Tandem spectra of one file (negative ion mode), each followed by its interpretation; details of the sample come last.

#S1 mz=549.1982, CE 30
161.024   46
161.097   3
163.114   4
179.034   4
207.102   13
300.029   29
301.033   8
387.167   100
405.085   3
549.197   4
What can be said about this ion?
The ion is C27H33O12-. Estimated probability 0.99. Retention 3.9 min.
Peak assignments: 161.024 C9H5O3- | 179.034 C9H7O4- | 207.102 C12H15O3- | 300.029 C15H8O7-• | 387.167 C18H27O9- | 549.197 precursor

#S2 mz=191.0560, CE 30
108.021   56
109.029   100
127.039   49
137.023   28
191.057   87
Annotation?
The ion is C7H11O6-. Estimated probability 0.97. Retention 3.1 min.
Peak assignments: 108.021 C6H4O2-• | 109.029 C6H5O2- (CH6O4 lost) | 127.039 C6H7O3- (CH2O2 + H2O lost) | 137.023 C7H5O3- (3 H2O lost) | 191.057 precursor
Chance of each structure: Conduritol, OC1C=CC(O)C(O)C1O as [M+HCOO]-, p=30% | Quinic acid, O=C(O)C1(O)CC(O)C(O)C(O)C1 as [M-H]-, p=26% | 4-hydroxymethylcyclopent-4-ene-1,2,3-triol, OCC1=CC(O)C(O)C1O as [M+HCOO]-, p=5% | 7-oxabicyclo[4.1.0]heptane-2,3,5-triol, OC1CC(O)C2OC2C1O as [M+HCOO]-, p=3% | 3,4,5-trihydroxycyclohexan-1-one, O=C1CC(O)C(O)C(O)C1 as [M+HCOO]- (in silico), p=3% | not listed, p=33%

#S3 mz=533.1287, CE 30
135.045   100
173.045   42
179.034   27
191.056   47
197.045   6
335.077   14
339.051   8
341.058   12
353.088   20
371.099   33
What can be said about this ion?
The ion is C25H25O13-. Likely class: Organooxygen compounds. Estimated probability 0.98. Retention 3.6 min.
Peak assignments: 135.045 C8H7O2- | 173.045 C7H9O5- | 179.034 C9H7O4- | 191.056 C7H11O6- | 197.045 C9H9O5- | 335.077 C16H15O8- | 339.051 C18H11O7- | 353.088 C16H17O9- | 371.099 C16H19O10-

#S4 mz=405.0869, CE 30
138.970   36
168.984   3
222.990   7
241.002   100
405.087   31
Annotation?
Ion C16H21O10S-, likely [M-H]- of C16H22O10S; structure open. Estimated probability 0.97. Retention 3.9 min.
Peak assignments: 138.970 C2H3O5S- | 222.990 C6H7O7S- | 241.002 C6H9O8S- | 405.087 precursor
Chance of each structure for C16H22O10S [M-H]-: C=CCc1ccc(OC2OC(COS(=O)(=O)O)C(O)C(O)C2O)c(OC)c1 (in silico), p=6% | CC(=O)CCc1ccc(OC2OC(COS(=O)(=O)O)C(O)C(O)C2O)cc1 (in silico), p=4% | not listed, p=90%

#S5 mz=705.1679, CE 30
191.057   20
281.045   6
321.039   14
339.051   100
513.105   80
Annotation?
C32H33O18- fits the precursor and fragments; [M-H]- of C32H34O18. Structure not assigned. Retention 3.5 min.
Peak assignments: 191.057 C7H11O6- | 281.045 C16H9O5- | 339.051 C18H11O7- | 513.105 C25H21O12-

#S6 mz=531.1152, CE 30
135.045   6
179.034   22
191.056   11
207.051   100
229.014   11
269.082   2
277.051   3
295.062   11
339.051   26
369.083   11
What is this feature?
The ion is C25H23O13-. Estimated probability 1.00. Retention 3.7 min.
Peak assignments: 135.045 C8H7O2- | 179.034 C9H7O4- | 191.056 C7H11O6- | 207.051 C7H11O7- | 295.062 C17H11O5- | 339.051 C18H11O7- | 369.083 C16H17O10-

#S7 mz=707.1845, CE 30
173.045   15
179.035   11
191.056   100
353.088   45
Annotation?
The ion is C32H35O18-. Estimated probability 1.00. Retention 3.2 min.
Peak assignments: 173.045 C7H9O5- | 179.035 C9H7O4- | 191.056 C7H11O6- | 353.088 C16H17O9-

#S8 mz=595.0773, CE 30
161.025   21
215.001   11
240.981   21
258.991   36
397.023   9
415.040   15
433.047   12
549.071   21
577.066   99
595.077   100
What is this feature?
The ion is C25H23O15S-. Likely class: Organooxygen compounds. Estimated probability 0.98. Retention 3.7 min.
Peak assignments: 215.001 C8H7O5S- | 240.981 C9H5O6S- | 258.991 C9H7O7S- | 549.071 C24H21O13S- (CH2O2 lost) | 577.066 C25H21O14S- (H2O lost) | 595.077 precursor

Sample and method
Sample origin: Ipomoea batatas
Instrument: Shimadzu LCMS-9030
Study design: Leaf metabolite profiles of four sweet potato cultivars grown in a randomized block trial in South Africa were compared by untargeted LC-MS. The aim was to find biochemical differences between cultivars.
Material: leaves
Method: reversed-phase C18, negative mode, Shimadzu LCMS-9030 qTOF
Extract: 80% methanol
Strain: Jane
This injection: number: 1
Title: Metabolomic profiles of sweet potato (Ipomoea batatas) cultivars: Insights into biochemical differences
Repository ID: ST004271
